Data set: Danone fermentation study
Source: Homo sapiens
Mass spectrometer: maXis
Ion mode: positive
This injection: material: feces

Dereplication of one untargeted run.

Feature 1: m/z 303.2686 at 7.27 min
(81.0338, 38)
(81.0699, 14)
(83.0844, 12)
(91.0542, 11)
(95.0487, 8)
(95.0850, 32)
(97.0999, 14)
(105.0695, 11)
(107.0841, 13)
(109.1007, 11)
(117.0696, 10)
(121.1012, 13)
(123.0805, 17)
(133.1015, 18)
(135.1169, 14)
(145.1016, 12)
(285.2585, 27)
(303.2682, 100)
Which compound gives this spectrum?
The ion is C21H35O+. Estimated probability 1.00.
Chance of each structure for C21H34O [M+H]+: 2-[(8Z,11Z)-heptadeca-8,11-dienyl]furan, CCCCCC=CCC=CCCCCCCCc1ccco1 (11%); not listed (89%)
Peaks: 81.0338 C5H5O+; 81.0699 C6H9+; 91.0542 C7H7+; 95.0487 C6H7O+; 95.0850 C7H11+; 105.0695 C8H9+ (loss of C13H26O); 109.1007 C8H13+ (loss of C13H22O); 117.0696 C9H9+ (loss of C12H26O); 121.1012 C9H13+ (loss of C12H22O); 123.0805 C8H11O+ (loss of C13H24); 133.1015 C10H13+ (loss of C11H22O); 135.1169 C10H15+ (loss of C11H20O); 145.1016 C11H13+ (loss of C10H22O); 285.2585 C21H33+ (loss of H2O); 303.2682 C21H35O+ (precursor)

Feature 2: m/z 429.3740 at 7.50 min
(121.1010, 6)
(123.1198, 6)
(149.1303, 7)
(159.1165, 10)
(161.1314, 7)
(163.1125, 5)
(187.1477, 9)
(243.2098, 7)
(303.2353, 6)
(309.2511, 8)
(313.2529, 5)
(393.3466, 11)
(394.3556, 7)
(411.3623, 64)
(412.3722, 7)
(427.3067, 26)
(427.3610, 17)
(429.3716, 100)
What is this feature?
The ion is C29H49O2+. Estimated probability 0.90.
Peaks: 121.1010 C9H13+; 159.1165 C12H15+; 163.1125 C11H15O+; 187.1477 C14H19+; 243.2098 C18H27+ (loss of C11H22O2); 313.2529 C22H33O+ (loss of C7H16O); 411.3623 C29H47O+ (loss of H2O); 429.3716 C29H49O2+ (precursor)

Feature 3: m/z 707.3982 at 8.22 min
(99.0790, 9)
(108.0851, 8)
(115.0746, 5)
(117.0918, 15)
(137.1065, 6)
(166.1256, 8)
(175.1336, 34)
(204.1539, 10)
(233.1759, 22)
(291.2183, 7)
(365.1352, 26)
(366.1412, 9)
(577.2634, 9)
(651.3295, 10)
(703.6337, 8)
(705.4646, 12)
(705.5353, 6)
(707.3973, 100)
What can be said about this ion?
No annotation.

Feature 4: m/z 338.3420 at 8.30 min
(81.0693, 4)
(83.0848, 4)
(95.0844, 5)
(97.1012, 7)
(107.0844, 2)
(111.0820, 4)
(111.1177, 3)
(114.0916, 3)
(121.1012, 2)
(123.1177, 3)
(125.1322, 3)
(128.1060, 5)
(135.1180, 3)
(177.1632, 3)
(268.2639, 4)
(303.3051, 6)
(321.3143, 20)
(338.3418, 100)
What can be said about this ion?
Ion C22H44NO+, likely [M+H]+ of C22H43NO; structure open. Class: Fatty Acyls. Estimated probability 0.97.
Peaks: 81.0693 C6H9+; 83.0848 C6H11+; 97.1012 C7H13+; 111.1177 C8H15+; 114.0916 C6H12NO+; 121.1012 C9H13+; 123.1177 C9H15+; 125.1322 C9H17+; 128.1060 C7H14NO+; 177.1632 C13H21+ (loss of C9H23NO); 268.2639 C17H34NO+ (loss of C5H10); 303.3051 C22H39+ (loss of H2O + NH3); 321.3143 C22H41O+ (loss of NH3); 338.3418 C22H44NO+ (precursor)

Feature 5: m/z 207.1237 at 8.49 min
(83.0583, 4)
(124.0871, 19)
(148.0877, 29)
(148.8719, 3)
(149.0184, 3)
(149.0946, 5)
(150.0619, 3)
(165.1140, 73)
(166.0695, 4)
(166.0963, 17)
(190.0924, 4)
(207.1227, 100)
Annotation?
The ion is C10H15N4O+. Estimated probability 1.00.
Peaks: 124.0871 C6H10N3+ (loss of C4H5NO); 148.0877 C8H10N3+ (loss of C2H5NO); 165.1140 C8H13N4+ (loss of C2H2O); 207.1227 C10H15N4O+ (precursor)
